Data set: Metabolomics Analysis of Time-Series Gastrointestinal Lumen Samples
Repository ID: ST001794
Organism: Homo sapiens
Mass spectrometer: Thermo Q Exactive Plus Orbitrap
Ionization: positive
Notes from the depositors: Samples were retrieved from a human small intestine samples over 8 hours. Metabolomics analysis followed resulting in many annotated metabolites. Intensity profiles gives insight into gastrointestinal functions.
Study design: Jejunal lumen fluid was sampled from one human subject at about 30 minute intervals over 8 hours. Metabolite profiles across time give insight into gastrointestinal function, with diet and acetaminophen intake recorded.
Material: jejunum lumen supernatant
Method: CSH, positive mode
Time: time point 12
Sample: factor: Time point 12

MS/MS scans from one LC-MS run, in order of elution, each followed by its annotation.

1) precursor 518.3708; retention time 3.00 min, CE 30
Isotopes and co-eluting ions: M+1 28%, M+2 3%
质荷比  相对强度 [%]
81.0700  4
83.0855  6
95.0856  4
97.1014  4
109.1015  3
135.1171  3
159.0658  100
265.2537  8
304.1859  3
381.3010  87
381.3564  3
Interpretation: Ion formula C27H52NO8+; adduct and structure open. Confidence 1.00.
Peak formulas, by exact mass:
- m/z 81.0700 C6H9+
- m/z 83.0855 C6H11+
- m/z 159.0658 C7H11O4+
- m/z 265.2537 C18H33O+
- m/z 381.3010 C23H41O4+

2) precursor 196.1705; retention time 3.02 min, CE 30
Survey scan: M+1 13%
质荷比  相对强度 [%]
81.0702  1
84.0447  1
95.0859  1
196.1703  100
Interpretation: Ion formula C12H22NO+; adduct and structure open. Confidence 1.00.
Peak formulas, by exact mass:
- m/z 81.0702 C6H9+
- m/z 84.0447 C4H6NO+
- m/z 95.0859 C7H11+
- m/z 196.1703 C12H22NO+ precursor

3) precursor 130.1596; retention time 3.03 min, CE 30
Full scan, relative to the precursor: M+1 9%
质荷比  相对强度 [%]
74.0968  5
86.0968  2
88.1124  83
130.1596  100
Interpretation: Ion formula C8H20N+; adduct and structure open. Class: Organonitrogen compounds. Confidence 1.00.
Peak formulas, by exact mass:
- m/z 74.0968 C4H12N+ (loss of C4H8)
- m/z 88.1124 C5H14N+ (loss of C3H6)
- m/z 130.1596 C8H20N+ precursor

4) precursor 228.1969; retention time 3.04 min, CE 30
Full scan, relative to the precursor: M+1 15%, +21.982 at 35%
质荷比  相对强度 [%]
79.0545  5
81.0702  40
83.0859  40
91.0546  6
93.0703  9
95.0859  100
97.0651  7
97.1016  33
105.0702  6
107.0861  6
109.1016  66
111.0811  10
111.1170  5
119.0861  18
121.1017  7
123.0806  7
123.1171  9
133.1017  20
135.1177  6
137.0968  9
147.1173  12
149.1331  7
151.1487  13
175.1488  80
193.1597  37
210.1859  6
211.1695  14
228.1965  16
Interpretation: Ion formula C13H26NO2+; adduct and structure open. Class: Fatty Acyls. Confidence 1.00.
Peak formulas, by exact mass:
- m/z 79.0545 C6H7+
- m/z 81.0702 C6H9+
- m/z 83.0859 C6H11+
- m/z 91.0546 C7H7+
- m/z 93.0703 C7H9+
- m/z 95.0859 C7H11+
- m/z 97.0651 C6H9O+
- m/z 97.1016 C7H13+
- m/z 105.0702 C8H9+
- m/z 107.0861 C8H11+
- m/z 109.1016 C8H13+
- m/z 111.0811 C7H11O+
- m/z 111.1170 C8H15+
- m/z 119.0861 C9H11+
- m/z 121.1017 C9H13+
- m/z 123.0806 C8H11O+
- m/z 123.1171 C9H15+
- m/z 133.1017 C10H13+ (loss of C3H13NO2)
- m/z 135.1177 C10H15+ (loss of C3H11NO2)
- m/z 147.1173 C11H15+ (loss of C2H11NO2)
- m/z 149.1331 C11H17+ (loss of C2H9NO2)
- m/z 151.1487 C11H19+ (loss of C2H7NO2)
- m/z 175.1488 C13H19+ (loss of 2 H2O + NH3)
- m/z 193.1597 C13H21O+ (loss of H2O + NH3)
- m/z 210.1859 C13H24NO+ (loss of H2O)
- m/z 211.1695 C13H23O2+ (loss of NH3)
- m/z 228.1965 C13H26NO2+ precursor

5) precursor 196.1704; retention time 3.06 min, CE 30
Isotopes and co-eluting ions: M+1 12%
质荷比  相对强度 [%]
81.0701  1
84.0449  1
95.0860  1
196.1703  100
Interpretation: Ion formula C12H22NO+; adduct and structure open. Confidence 1.00.
Peak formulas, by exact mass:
- m/z 81.0701 C6H9+
- m/z 84.0449 C4H6NO+
- m/z 95.0860 C7H11+
- m/z 196.1703 C12H22NO+ precursor

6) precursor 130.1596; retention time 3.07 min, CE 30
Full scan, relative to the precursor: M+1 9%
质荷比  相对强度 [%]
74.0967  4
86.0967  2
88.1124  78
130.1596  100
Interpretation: Ion formula C8H20N+; adduct and structure open. Class: Organonitrogen compounds. Confidence 1.00.
Peak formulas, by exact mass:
- m/z 74.0967 C4H12N+ (loss of C4H8)
- m/z 88.1124 C5H14N+ (loss of C3H6)
- m/z 130.1596 C8H20N+ precursor

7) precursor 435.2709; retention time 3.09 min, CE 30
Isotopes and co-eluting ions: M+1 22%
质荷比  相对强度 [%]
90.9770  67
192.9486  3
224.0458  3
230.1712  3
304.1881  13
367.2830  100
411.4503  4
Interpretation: No annotation.

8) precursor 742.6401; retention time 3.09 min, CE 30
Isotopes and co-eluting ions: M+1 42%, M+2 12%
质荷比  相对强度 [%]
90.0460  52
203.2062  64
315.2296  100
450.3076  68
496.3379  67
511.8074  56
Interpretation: No annotation.
